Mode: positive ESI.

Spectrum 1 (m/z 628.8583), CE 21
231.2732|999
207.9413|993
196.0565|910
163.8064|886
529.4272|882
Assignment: Unassigned. tR 25.3 min.

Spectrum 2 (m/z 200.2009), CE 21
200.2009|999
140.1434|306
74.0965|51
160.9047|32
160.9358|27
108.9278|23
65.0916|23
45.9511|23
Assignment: Ion formula C12H26NO+; adduct and structure open. tR 25.3 min.
Peak formulas, by exact mass: 200.2009 = C12H26NO+ (precursor) | 140.1434 = C9H18N+ loss of C3H8O | 74.0965 = C4H12N+ loss of C8H14O

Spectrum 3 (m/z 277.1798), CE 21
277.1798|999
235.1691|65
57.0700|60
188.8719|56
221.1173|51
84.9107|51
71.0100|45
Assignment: Ion formula C17H25O3+; adduct and structure open. tR 25.5 min.
Peak formulas, by exact mass: 277.1798 = C17H25O3+ (precursor) | 235.1691 = C15H23O2+ loss of C2H2O | 221.1173 = C13H17O3+ loss of C4H8 | 57.0700 = C4H9+
Ranked candidates for C17H24O3 [M+H]+: 3,5-Di-tert-butyl-4-hydroxycinnamic acid, (E)-, CC(C)(C)c1cc(C=CC(=O)O)cc(C(C)(C)C)c1O (0.14) | 3-(2,5-ditert-butyl-4-hydroxyphenyl)prop-2-enoic acid, CC(C)(C)c1cc(C=CC(=O)O)c(C(C)(C)C)cc1O (0.03) | something else (0.83)

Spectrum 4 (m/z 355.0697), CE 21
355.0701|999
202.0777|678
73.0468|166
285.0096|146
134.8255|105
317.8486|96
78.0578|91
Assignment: No confident match or formula. tR 25.6 min.

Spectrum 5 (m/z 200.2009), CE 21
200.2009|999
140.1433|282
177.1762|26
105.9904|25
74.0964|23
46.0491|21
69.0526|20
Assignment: Ion formula C12H26NO+; adduct and structure open. tR 25.6 min.
Peak formulas, by exact mass: 200.2009 = C12H26NO+ (precursor) | 140.1433 = C9H18N+ loss of C3H8O | 74.0964 = C4H12N+ loss of C8H14O

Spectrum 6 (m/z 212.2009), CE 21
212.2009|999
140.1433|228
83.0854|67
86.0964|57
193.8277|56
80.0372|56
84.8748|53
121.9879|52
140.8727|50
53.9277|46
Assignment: C13H26NO+; most likely C13H25NO as [M+H]+. No structure assigned. tR 25.7 min.
Peak formulas, by exact mass: 212.2009 = C13H26NO+ (precursor) | 140.1433 = C9H18N+ loss of C4H8O | 86.0964 = C5H12N+ loss of C8H14O | 83.0854 = C6H11+ loss of C7H15NO

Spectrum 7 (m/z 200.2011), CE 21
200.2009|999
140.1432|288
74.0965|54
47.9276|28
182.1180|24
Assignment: Ion formula C12H26NO+; adduct and structure open. tR 25.8 min.
Peak formulas, by exact mass: 200.2009 = C12H26NO+ (precursor) | 140.1432 = C9H18N+ loss of C3H8O | 74.0965 = C4H12N+ loss of C8H14O

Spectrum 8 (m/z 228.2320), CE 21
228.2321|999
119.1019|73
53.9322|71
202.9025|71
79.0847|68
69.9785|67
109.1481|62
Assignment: No annotation. tR 25.9 min.

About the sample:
Species: Homo sapiens; human cytomegalovirus
Mass spectrometer: Thermo Orbitrap Exploris 240
Time: 72 hours post infection
Strain: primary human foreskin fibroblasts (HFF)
Method: positive mode, reversed phase C18
Material: cultured primary fibroblast cells
Treatment: HCMV infection with vehicle (water)
Run details: chromatography: Reversed phase; Phenomenex Kinetex C18 (100 x 2.1mm,2.6um)
Data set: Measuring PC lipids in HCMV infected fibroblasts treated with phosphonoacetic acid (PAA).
